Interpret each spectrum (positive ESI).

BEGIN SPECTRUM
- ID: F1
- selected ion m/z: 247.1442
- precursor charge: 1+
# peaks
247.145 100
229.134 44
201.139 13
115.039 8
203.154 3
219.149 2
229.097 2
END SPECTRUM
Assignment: Ion formula C14H19N2O2+; adduct and structure open. tR 3.1 min.
Assigned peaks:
247.145 = C14H19N2O2+ precursor
229.134 = C14H17N2O+ (H2O lost)
219.149 = C13H19N2O+ (CO lost)
203.154 = C13H19N2+ (CO2 lost)
201.139 = C13H17N2+ (CH2O2 lost)

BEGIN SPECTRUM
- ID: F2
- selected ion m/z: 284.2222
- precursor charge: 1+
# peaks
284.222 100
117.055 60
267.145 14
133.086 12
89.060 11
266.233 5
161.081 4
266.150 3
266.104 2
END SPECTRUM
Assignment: Ion formula C16H30NO3+; adduct and structure open. This ion alone may not settle the call. tR 3.3 min.
Assigned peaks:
284.222 = C16H30NO3+ precursor
117.055 = C5H9O3+

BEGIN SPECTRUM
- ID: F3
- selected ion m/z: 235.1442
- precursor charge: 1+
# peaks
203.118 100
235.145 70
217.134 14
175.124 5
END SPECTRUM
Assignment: Likely formula C13H18N2O2 ([M+H]+, ion C13H19N2O2+). tR 3.3 min.
Assigned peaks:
235.145 = C13H19N2O2+ precursor
217.134 = C13H17N2O+ (H2O lost)
203.118 = C12H15N2O+ (CH4O lost)
175.124 = C11H15N2+ (C2H4O2 lost)

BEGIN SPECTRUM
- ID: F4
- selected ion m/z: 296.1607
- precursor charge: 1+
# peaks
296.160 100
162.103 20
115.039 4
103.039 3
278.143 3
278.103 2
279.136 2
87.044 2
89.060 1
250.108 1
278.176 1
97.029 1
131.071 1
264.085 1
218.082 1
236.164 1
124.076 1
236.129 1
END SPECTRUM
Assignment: Tentative composition C14H22N3O4+. This ion alone may not settle the call. tR 3.3 min.
Assigned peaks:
296.160 = C14H22N3O4+ precursor
250.108 = C13H16NO4+ (CH6N2 lost)
236.129 = C13H18NO3+ (CH4N2O lost)
218.082 = C12H12NO3+ (C2H10N2O lost)
162.103 = C9H12N3+
131.071 = C6H11O3+
124.076 = C7H10NO+
115.039 = C5H7O3+
103.039 = C4H7O3+
97.029 = C5H5O2+
87.044 = C4H7O2+

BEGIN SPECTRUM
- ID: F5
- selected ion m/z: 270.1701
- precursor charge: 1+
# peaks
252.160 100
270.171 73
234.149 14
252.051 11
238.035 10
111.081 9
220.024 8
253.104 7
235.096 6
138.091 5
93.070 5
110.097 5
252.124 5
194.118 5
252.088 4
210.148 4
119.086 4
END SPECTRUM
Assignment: Likely formula C14H23NO4 ([M+H]+, ion C14H24NO4+). tR 3.4 min.
Assigned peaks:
270.171 = C14H24NO4+ precursor
252.160 = C14H22NO3+ (H2O lost)
234.149 = C14H20NO2+ (2 H2O lost)
210.148 = C12H20NO2+ (C2H4O2 lost)
194.118 = C11H16NO2+ (C3H8O2 lost)
138.091 = C8H12NO+
119.086 = C9H11+
111.081 = C7H11O+
110.097 = C7H12N+
93.070 = C7H9+

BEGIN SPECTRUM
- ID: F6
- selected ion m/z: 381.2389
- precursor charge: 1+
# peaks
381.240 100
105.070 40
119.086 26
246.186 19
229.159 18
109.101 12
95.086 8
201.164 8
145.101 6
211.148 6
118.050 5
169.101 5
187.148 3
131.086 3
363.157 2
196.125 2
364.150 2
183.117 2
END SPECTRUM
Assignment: Tentative composition C20H33N2O5+. This ion alone may not settle the call. tR 3.5 min.
Assigned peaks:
381.240 = C20H33N2O5+ precursor
246.186 = C16H24NO+
229.159 = C16H21O+
201.164 = C15H21+
187.148 = C14H19+
183.117 = C14H15+
169.101 = C13H13+
145.101 = C11H13+
131.086 = C10H11+
119.086 = C9H11+
118.050 = C4H8NO3+
109.101 = C8H13+
105.070 = C8H9+
95.086 = C7H11+

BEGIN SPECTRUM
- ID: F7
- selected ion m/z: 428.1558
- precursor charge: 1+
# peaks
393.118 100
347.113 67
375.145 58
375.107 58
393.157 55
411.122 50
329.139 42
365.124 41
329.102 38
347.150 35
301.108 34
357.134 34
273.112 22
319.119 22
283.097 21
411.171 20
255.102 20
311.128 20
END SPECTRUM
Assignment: Unknown. tR 3.6 min.

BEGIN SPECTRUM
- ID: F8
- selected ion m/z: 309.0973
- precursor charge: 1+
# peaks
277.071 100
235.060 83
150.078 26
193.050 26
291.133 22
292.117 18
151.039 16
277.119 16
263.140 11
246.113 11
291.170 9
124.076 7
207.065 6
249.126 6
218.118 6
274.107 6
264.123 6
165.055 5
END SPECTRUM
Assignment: Likely formula C15H16O7 ([M+H]+, ion C15H17O7+). tR 3.6 min.
Assigned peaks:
277.071 = C14H13O6+ (CH4O lost)
235.060 = C12H11O5+ (C3H6O2 lost)
207.065 = C11H11O4+
193.050 = C10H9O4+
165.055 = C9H9O3+
151.039 = C8H7O3+

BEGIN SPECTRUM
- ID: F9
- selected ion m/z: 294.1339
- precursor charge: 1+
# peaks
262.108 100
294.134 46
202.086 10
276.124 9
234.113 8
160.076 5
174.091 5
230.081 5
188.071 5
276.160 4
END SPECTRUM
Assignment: Likely formula C15H19NO5 ([M+H]+, ion C15H20NO5+). tR 3.7 min.
Assigned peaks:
294.134 = C15H20NO5+ precursor
276.124 = C15H18NO4+ (H2O lost)
262.108 = C14H16NO4+ (CH4O lost)
234.113 = C13H16NO3+ (C2H4O2 lost)
230.081 = C13H12NO3+ (C2H8O2 lost)
202.086 = C12H12NO2+ (C3H8O3 lost)
188.071 = C11H10NO2+
174.091 = C11H12NO+
160.076 = C10H10NO+

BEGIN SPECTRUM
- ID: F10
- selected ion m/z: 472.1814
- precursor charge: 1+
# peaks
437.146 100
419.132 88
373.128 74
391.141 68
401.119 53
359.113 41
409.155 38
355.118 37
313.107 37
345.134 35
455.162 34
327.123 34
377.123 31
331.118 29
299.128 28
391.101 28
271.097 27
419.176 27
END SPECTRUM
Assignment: Likely formula C21H26O11 ([M+NH4]+, ion C21H30NO11+). tR 3.7 min.
Assigned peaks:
437.146 = C21H25O10+ (H2O + NH3 lost)
377.123 = C19H21O8+ (C2H9NO3 lost)
373.128 = C20H21O7+ (CH9NO4 lost)
359.113 = C19H19O7+
355.118 = C20H19O6+
345.134 = C19H21O6+
331.118 = C18H19O6+
327.123 = C19H19O5+
313.107 = C18H17O5+
299.128 = C18H19O4+

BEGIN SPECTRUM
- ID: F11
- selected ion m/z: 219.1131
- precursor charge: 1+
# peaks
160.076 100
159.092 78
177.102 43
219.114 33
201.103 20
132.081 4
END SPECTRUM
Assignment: Likely formula C12H14N2O2 ([M+H]+, ion C12H15N2O2+). Class: Indoles and derivatives. tR 3.9 min.
Assigned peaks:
219.114 = C12H15N2O2+ precursor
201.103 = C12H13N2O+ (H2O lost)
177.102 = C10H13N2O+ (C2H2O lost)
160.076 = C10H10NO+ (C2H5NO lost)
159.092 = C10H11N2+ (C2H4O2 lost)
132.081 = C9H10N+ (C3H5NO2 lost)
Possible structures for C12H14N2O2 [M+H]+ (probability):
N-Acetylserotonin, CC(=O)NCCc1c[nH]c2ccc(O)cc12 0.11
3a-acetoxyl-1,2,3,3a,8,8a-hexahydropyrrolo-[2,3-b]indol, CC(=O)OC12CCNC1Nc1ccccc12 0.03
other 0.86

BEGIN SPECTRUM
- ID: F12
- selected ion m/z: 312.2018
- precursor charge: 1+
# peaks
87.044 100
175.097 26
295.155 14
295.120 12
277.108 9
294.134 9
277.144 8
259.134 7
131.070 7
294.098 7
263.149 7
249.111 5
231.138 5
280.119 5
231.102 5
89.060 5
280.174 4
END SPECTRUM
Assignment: Likely formula C13H26O7 ([M+NH4]+, ion C13H30NO7+). tR 3.9 min.
Assigned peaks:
263.149 = C12H23O6+ (CH7NO lost)
131.070 = C6H11O3+
89.060 = C4H9O2+
87.044 = C4H7O2+

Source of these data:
Source given for the study: Ocean Environmental Samples
MS platform: Q Exactive
Study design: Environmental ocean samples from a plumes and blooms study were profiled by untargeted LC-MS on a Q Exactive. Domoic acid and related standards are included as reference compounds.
Method: Q Exactive LC-MS
Dataset: 220420 PlumesBlooms EnvMetabOrbi
Keywords: Ocean
